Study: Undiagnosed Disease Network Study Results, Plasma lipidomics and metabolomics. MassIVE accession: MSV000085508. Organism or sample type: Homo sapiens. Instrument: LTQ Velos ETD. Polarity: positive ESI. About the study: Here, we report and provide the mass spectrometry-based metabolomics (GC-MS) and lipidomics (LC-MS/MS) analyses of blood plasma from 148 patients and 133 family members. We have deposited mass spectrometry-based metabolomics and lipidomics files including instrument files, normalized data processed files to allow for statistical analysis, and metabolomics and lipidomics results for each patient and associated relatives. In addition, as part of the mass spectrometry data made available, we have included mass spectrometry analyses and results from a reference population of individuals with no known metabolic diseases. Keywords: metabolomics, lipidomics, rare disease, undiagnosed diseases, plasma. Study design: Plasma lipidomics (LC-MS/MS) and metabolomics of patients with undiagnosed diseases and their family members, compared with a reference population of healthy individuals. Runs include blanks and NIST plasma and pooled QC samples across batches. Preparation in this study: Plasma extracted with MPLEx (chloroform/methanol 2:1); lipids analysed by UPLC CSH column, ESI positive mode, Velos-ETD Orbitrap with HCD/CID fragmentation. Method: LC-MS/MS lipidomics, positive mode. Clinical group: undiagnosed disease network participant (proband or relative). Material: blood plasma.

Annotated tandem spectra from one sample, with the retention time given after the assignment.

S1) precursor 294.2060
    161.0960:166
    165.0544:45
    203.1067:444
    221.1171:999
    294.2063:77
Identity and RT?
Ion formula C17H28NO3+; adduct and structure open. Class: Benzene and substituted derivatives. It comes off at 5.3 min.
Peak formulas, by exact mass: m/z 161.0960 C11H13O+ | m/z 165.0544 C9H9O3+ | m/z 221.1171 C13H17O3+ | m/z 294.2063 C17H28NO3+ precursor

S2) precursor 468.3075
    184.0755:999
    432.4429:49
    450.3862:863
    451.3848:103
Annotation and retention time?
Ion formula C22H47NO7P+; adduct and structure open. Class: Glycerophospholipids. It comes off at 6.1 min.
Peak formulas, by exact mass: m/z 184.0755 C12H10NO+

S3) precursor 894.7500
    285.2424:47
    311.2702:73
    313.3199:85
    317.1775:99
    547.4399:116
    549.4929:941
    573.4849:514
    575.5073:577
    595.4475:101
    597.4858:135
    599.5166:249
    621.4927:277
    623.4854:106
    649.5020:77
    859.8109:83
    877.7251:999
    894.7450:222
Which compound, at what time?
Ion formula C57H100NO6+; adduct and structure open. Class: Glycerolipids. It comes off at 26.9 min.
Peak formulas, by exact mass: m/z 285.2424 C17H33O3+ | m/z 547.4399 C37H57NO2+• | m/z 573.4849 C37H65O4+ | m/z 575.5073 C40H65NO+• | m/z 597.4858 C39H65O4+ | m/z 621.4927 C37H67NO6+• | m/z 877.7251 C57H97O6+ | m/z 894.7450 C57H100NO6+ precursor

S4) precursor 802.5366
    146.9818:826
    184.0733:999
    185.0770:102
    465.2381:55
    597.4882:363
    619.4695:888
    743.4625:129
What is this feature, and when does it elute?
Ion formula C44H78NNaO8P+; adduct and structure open. Class: Glycerophospholipids. It comes off at 16.3 min.
Peak formulas, by exact mass: m/z 146.9818 C2H5NaO4P+ | m/z 597.4882 C39H65O4+ | m/z 743.4625 C41H69NaO8P+

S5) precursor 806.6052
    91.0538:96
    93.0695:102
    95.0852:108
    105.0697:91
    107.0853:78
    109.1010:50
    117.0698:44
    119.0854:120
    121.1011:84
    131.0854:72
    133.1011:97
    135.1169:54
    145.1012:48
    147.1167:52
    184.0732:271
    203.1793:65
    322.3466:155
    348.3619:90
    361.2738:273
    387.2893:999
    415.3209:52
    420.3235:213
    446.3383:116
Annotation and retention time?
Ion formula C47H85NO7P+; adduct and structure open. Class: Glycerophospholipids. It comes off at 23.1 min.
Peak formulas, by exact mass: m/z 91.0538 C7H7+ | m/z 93.0695 C7H9+ | m/z 95.0852 C7H11+ | m/z 105.0697 C8H9+ | m/z 107.0853 C8H11+ | m/z 109.1010 C8H13+ | m/z 117.0698 C9H9+ | m/z 119.0854 C9H11+ | m/z 121.1011 C9H13+ | m/z 131.0854 C10H11+ | m/z 133.1011 C10H13+ | m/z 135.1169 C10H15+ | m/z 145.1012 C11H13+ | m/z 147.1167 C11H15+ | m/z 184.0732 C5H15NO4P+ | m/z 203.1793 C15H23+ | m/z 322.3466 C22H44N+ | m/z 348.3619 C24H46N+ | m/z 361.2738 C23H37O3+ | m/z 387.2893 C25H39O3+ | m/z 415.3209 C27H43O3+ | m/z 420.3235 C22H47NO4P+ | m/z 446.3383 C24H49NO4P+

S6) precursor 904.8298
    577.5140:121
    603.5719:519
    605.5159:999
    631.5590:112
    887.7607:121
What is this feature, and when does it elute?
Tentative composition C57H110NO6+. It comes off at 28.6 min.
Peak formulas, by exact mass: m/z 603.5719 C40H75O3+ | m/z 605.5159 C38H69O5+
